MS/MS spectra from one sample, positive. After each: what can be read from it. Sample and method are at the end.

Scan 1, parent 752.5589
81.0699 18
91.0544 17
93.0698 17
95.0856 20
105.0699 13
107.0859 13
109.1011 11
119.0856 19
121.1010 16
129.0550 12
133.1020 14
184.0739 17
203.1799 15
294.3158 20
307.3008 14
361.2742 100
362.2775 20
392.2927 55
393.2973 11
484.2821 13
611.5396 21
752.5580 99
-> Composition C43H79NO7P+; not identified further. Class: Glycerophospholipids. Observed at 1165 s.
Peak assignments: 81.0699 C6H9+ | 91.0544 C7H7+ | 93.0698 C7H9+ | 95.0856 C7H11+ | 105.0699 C8H9+ | 107.0859 C8H11+ | 109.1011 C8H13+ | 119.0856 C9H11+ | 121.1010 C9H13+ | 129.0550 C6H9O3+ | 133.1020 C10H13+ | 203.1799 C15H23+ | 294.3158 C20H40N+ | 307.3008 C21H39O+ | 361.2742 C23H37O3+ | 392.2927 C20H43NO4P+ | 484.2821 C25H43NO6P+ | 611.5396 C41H71O3+ | 752.5580 C43H79NO7P+ (precursor)

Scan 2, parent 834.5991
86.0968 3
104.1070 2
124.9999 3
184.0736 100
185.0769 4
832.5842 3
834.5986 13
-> Level 3: PC 40:6 | C48H84NO8P | [M+H]+. Observed at 1171 s.

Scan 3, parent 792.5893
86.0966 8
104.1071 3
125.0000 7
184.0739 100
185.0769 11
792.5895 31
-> Lipid: PC O-38:6 (C46H82NO7P, [M+H]+). Only the total of carbons and double bonds is known. Observed at 1172 s.
Peak assignments: 86.0966 C5H12N+ | 125.0000 C2H6O4P+ | 792.5895 C46H83NO7P+ (precursor)

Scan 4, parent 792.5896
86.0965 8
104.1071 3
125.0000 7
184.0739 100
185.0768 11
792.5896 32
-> Level 3: PC O-38:6 | C46H82NO7P | [M+H]+. Observed at 1173 s.
Peak assignments: 86.0965 C5H12N+ | 125.0000 C2H6O4P+ | 792.5896 C46H83NO7P+ (precursor)

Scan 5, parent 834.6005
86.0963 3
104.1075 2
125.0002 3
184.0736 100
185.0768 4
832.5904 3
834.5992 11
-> phosphatidylcholine; PC 40:6; C48H84NO8P; [M+H]+. Observed at 1175 s.

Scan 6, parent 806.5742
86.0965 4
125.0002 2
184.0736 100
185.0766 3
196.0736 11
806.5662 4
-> No annotation. Observed at 1176 s.

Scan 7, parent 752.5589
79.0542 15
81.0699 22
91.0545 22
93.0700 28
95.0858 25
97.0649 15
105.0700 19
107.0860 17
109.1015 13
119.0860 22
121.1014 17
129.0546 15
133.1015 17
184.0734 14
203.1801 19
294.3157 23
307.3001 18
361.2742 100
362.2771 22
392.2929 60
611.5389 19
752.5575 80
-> Composition C43H79NO7P+; not identified further. Class: Glycerophospholipids. Observed at 1177 s.
Peak assignments: 79.0542 C6H7+ | 81.0699 C6H9+ | 91.0545 C7H7+ | 93.0700 C7H9+ | 95.0858 C7H11+ | 97.0649 C6H9O+ | 105.0700 C8H9+ | 107.0860 C8H11+ | 109.1015 C8H13+ | 119.0860 C9H11+ | 121.1014 C9H13+ | 129.0546 C6H9O3+ | 133.1015 C10H13+ | 203.1801 C15H23+ | 294.3157 C20H40N+ | 307.3001 C21H39O+ | 361.2742 C23H37O3+ | 392.2929 C20H43NO4P+ | 611.5389 C41H71O3+ | 752.5575 C43H79NO7P+ (precursor)

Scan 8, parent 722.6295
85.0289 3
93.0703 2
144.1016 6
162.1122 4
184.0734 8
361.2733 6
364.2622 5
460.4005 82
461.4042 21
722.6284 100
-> The ion is best explained as C44H84NO6+. Observed at 1178 s.
Peak assignments: 162.1122 C7H16NO3+ | 361.2733 C23H37O3+ | 364.2622 C25H34NO+ | 460.4005 C26H54NO5+ | 722.6284 C44H84NO6+ (precursor)

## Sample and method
Organism: Orbicella faveolata
MS platform: impact II
Preparation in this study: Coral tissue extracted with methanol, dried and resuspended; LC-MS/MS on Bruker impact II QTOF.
Time: Winter
Health: healthy (SCTLD absent)
Setting: ECA
Treatment: amoxicillin and epoxy
Material: coral tissue extract
Study: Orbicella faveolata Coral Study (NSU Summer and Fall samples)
